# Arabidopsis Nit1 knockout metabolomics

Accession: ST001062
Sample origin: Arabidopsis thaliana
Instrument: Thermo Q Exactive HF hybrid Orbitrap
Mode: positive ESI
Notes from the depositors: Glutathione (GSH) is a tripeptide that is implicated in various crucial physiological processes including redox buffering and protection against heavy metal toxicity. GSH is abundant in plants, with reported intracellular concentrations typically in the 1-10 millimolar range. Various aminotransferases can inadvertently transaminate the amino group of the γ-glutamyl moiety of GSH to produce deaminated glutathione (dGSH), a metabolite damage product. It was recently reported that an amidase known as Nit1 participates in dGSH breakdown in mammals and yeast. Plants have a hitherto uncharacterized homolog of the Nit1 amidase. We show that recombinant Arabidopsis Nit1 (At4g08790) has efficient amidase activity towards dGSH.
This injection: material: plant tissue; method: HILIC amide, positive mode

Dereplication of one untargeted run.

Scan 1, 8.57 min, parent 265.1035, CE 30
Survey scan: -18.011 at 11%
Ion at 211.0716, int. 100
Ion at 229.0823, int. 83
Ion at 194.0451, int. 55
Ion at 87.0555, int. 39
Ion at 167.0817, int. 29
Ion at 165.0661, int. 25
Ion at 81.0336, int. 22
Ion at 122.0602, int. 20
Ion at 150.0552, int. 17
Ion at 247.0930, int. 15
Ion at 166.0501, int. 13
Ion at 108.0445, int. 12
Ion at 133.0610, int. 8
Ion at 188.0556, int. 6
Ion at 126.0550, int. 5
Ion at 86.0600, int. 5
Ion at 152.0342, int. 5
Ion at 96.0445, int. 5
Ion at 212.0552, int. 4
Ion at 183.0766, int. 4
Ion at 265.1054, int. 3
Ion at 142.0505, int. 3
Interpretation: Ion C9H17N2O7+, likely [M+H]+ of C9H16N2O7; structure open. Likely class: Carboxylic acids and derivatives. Confidence 0.97.
Peak formulas, by exact mass: 265.1054 precursor; 247.0930 C9H15N2O6+ (loss of H2O); 229.0823 C9H13N2O5+ (loss of 2 H2O); 212.0552 C9H10NO5+ (loss of 2 H2O + NH3); 211.0716 C9H11N2O4+ (loss of 3 H2O); 194.0451 C9H8NO4+ (loss of H9NO3); 188.0556 C7H10NO5+ (loss of C2H7NO2); 167.0817 C8H11N2O2+ (loss of CH6O5); 166.0501 C8H8NO3+ (loss of CH9NO4); 165.0661 C8H9N2O2+; 152.0342 C7H6NO3+; 150.0552 C8H8NO2+; 133.0610 C4H9N2O3+; 126.0550 C6H8NO2+; 122.0602 C7H8NO+; 108.0445 C6H6NO+; 96.0445 C5H6NO+; 87.0555 C3H7N2O+; 86.0600 C4H8NO+; 81.0336 C5H5O+

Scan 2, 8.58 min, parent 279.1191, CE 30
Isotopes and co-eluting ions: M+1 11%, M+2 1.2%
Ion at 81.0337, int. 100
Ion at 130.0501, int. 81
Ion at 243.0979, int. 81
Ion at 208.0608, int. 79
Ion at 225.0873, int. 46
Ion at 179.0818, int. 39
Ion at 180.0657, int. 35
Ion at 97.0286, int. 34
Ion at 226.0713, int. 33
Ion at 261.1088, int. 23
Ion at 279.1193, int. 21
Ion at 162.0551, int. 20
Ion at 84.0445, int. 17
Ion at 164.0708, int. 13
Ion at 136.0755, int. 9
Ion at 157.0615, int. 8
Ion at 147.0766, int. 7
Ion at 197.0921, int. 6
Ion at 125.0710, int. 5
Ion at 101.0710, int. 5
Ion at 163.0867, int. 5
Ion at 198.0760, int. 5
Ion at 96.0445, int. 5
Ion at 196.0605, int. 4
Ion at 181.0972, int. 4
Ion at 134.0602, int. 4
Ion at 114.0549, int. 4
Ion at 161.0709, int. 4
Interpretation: Ion C10H19N2O7+, likely [M+H]+ of C10H18N2O7; structure open. Likely class: Carboxylic acids and derivatives. Confidence 0.96.
Peak formulas, by exact mass: 279.1193 precursor; 261.1088 C10H17N2O6+ (loss of H2O); 243.0979 C10H15N2O5+ (loss of 2 H2O); 226.0713 C10H12NO5+ (loss of 2 H2O + NH3); 225.0873 C10H13N2O4+ (loss of 3 H2O); 208.0608 C10H10NO4+ (loss of H9NO3); 198.0760 C9H12NO4+ (loss of CH7NO3); 197.0921 C9H13N2O3+ (loss of CH6O4); 196.0605 C9H10NO4+ (loss of CH9NO3); 181.0972 C9H13N2O2+ (loss of CH6O5); 180.0657 C9H10NO3+ (loss of CH9NO4); 179.0818 C9H11N2O2+; 164.0708 C9H10NO2+; 163.0867 C9H11N2O+; 162.0551 C9H8NO2+; 157.0615 C6H9N2O3+; 147.0766 C5H11N2O3+; 136.0755 C8H10NO+; 134.0602 C8H8NO+; 130.0501 C5H8NO3+; 125.0710 C6H9N2O+; 114.0549 C5H8NO2+; 101.0710 C4H9N2O+; 97.0286 C5H5O2+; 96.0445 C5H6NO+; 84.0445 C4H6NO+; 81.0337 C5H5O+

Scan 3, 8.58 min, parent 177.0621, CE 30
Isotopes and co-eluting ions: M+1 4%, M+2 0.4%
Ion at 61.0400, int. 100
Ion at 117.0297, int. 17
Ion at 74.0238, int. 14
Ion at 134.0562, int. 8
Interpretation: C4H8N4O4, seen as [M+H]+; assigned to Allantoic acid, NC(=O)NC(NC(N)=O)C(=O)O. Likely class: Carboxylic acids and derivatives. Confidence 0.90.
Peak formulas, by exact mass: 134.0562 C3H8N3O3+ (loss of HNCO); 117.0297 C3H5N2O3+ (loss of CH4N2O); 74.0238 C2H4NO2+
Chance of each structure for C4H8N4O4 [M+H]+: 90% Allantoic acid, NC(=O)NC(NC(N)=O)C(=O)O; 10% none of these

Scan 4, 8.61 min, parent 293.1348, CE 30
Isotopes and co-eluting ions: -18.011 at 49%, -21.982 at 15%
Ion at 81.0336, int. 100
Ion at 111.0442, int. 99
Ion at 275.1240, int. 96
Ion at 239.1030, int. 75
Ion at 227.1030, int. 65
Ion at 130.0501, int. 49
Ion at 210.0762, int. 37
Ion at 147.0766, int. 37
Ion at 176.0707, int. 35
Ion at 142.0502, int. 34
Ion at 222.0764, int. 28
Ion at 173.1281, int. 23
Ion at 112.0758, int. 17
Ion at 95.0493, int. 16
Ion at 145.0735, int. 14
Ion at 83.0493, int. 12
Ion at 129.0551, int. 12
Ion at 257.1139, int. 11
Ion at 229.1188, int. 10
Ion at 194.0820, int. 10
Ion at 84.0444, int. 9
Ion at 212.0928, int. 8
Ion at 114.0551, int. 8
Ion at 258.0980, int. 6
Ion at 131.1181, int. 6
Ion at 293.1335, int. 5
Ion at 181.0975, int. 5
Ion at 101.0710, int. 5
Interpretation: Ion C11H21N2O7+, likely [M+H]+ of C11H20N2O7; structure open. Likely class: Carboxylic acids and derivatives. Confidence 0.99.
Peak formulas, by exact mass: 293.1335 precursor; 275.1240 C11H19N2O6+ (loss of H2O); 258.0980 C11H16NO6+ (loss of H2O + NH3); 257.1139 C11H17N2O5+ (loss of 2 H2O); 239.1030 C11H15N2O4+ (loss of 3 H2O); 229.1188 C10H17N2O4+ (loss of CH2O2 + H2O); 227.1030 C10H15N2O4+ (loss of CH6O3); 222.0764 C11H12NO4+ (loss of H9NO3); 212.0928 C10H14NO4+ (loss of CH7NO3); 210.0762 C10H12NO4+ (loss of CH9NO3); 194.0820 C10H12NO3+ (loss of CH9NO4); 181.0975 C9H13N2O2+; 176.0707 C10H10NO2+; 173.1281 C8H17N2O2+; 147.0766 C5H11N2O3+; 142.0502 C6H8NO3+; 131.1181 C6H15N2O+; 130.0501 C5H8NO3+; 129.0551 C6H9O3+; 114.0551 C5H8NO2+; 112.0758 C6H10NO+; 111.0442 C6H7O2+; 101.0710 C4H9N2O+; 95.0493 C6H7O+; 84.0444 C4H6NO+; 83.0493 C5H7O+; 81.0336 C5H5O+

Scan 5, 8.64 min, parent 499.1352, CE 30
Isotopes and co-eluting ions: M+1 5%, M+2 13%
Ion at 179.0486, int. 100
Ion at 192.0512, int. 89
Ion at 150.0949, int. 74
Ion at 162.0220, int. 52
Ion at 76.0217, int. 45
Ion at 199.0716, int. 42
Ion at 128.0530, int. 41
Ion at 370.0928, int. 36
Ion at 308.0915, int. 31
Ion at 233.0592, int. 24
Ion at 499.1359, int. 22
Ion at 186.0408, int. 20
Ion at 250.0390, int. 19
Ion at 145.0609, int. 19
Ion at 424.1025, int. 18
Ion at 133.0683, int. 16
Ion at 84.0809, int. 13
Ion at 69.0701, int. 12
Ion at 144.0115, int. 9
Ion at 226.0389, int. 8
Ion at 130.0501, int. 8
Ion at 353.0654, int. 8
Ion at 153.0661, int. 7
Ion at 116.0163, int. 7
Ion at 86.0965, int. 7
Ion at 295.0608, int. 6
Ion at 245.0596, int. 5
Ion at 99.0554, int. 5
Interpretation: Ion C17H31N4O7S3+, likely [M+H]+ of C17H30N4O7S3; structure open. Confidence 0.99.
Peak formulas, by exact mass: 499.1359 precursor; 424.1025 C15H26N3O5S3+ (loss of C2H5NO2); 370.0928 C12H24N3O4S3+; 353.0654 C12H21N2O4S3+; 295.0608 C10H19N2O2S3+; 250.0390 C8H12NO6S+; 226.0389 C6H12NO6S+; 199.0716 C8H11N2O4+; 162.0220 C5H8NO3S+; 153.0661 C7H9N2O2+; 150.0949 C6H16NOS+; 145.0609 C5H9N2O3+; 144.0115 C5H6NO2S+; 133.0683 C6H13OS+; 130.0501 C5H8NO3+; 128.0530 C6H10NS+; 116.0163 C4H6NOS+; 99.0554 C4H7N2O+; 86.0965 C5H12N+; 84.0809 C5H10N+; 76.0217 C2H6NS+; 69.0701 C5H9+

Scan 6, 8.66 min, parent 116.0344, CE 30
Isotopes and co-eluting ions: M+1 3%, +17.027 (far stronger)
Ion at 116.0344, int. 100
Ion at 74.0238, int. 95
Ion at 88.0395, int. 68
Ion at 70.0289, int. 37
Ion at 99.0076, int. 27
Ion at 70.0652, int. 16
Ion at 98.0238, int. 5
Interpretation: The ion is C4H6NO3+. Likely class: Carboxylic acids and derivatives. Confidence 1.00.
Peak formulas, by exact mass: 116.0344 precursor; 99.0076 C4H3O3+ (loss of NH3); 98.0238 C4H4NO2+ (loss of H2O); 88.0395 C3H6NO2+ (loss of CO); 74.0238 C2H4NO2+ (loss of C2H2O); 70.0289 C3H4NO+ (loss of CH2O2)

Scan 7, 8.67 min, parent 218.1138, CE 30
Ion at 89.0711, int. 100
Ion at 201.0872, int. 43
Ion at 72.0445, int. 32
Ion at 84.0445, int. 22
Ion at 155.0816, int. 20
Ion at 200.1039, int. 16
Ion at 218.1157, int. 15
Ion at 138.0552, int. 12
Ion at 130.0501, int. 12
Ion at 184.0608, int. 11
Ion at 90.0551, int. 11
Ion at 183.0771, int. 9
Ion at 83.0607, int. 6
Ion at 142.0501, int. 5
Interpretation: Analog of gamma-Glutamylglutamine (NC(=O)CCC(NC(=O)CCC(N)C(=O)O)C(=O)O); mass difference -58.0055, -C2H2O2. So [M+H]+ of C8H15N3O4. Treat the relationship as a lead only.
Peak formulas, by exact mass: 218.1157 precursor; 201.0872 C8H13N2O4+ (loss of NH3); 183.0771 C8H11N2O3+ (loss of H2O + NH3); 155.0816 C7H11N2O2+ (loss of CH5NO2); 138.0552 C7H8NO2+ (loss of CH8N2O2); 130.0501 C5H8NO3+ (loss of C3H8N2O); 90.0551 C3H8NO2+; 89.0711 C3H9N2O+; 84.0445 C4H6NO+; 72.0445 C3H6NO+

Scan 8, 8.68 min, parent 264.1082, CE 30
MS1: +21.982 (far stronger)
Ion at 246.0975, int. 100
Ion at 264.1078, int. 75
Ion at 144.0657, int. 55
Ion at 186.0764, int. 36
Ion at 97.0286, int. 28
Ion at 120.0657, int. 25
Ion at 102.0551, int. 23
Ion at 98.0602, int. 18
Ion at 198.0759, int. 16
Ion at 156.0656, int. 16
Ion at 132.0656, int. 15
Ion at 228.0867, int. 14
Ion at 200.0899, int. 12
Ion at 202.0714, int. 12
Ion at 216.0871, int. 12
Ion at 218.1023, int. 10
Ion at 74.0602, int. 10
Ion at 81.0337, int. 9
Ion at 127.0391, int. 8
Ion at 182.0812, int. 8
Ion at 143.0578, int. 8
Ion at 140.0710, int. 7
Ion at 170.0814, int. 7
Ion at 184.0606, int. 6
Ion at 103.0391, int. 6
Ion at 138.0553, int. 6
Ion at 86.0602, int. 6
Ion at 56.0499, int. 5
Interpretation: The ion is C10H18NO7+. Confidence 0.98.
Peak formulas, by exact mass: 264.1078 precursor; 246.0975 C10H16NO6+ (loss of H2O); 228.0867 C10H14NO5+ (loss of 2 H2O); 218.1023 C9H16NO5+ (loss of CH2O2); 216.0871 C9H14NO5+ (loss of CH4O2); 202.0714 C8H12NO5+ (loss of C2H6O2); 198.0759 C9H12NO4+ (loss of CH6O3); 186.0764 C8H12NO4+ (loss of C2H6O3); 184.0606 C8H10NO4+ (loss of C2H8O3); 182.0812 C9H12NO3+ (loss of CH6O4); 170.0814 C8H12NO3+ (loss of C2H6O4); 156.0656 C7H10NO3+; 144.0657 C6H10NO3+; 140.0710 C7H10NO2+; 138.0553 C7H8NO2+; 132.0656 C5H10NO3+; 127.0391 C6H7O3+; 120.0657 C4H10NO3+; 103.0391 C4H7O3+; 102.0551 C4H8NO2+; 98.0602 C5H8NO+; 97.0286 C5H5O2+; 86.0602 C4H8NO+; 81.0337 C5H5O+; 74.0602 C3H8NO+; 56.0499 C3H6N+
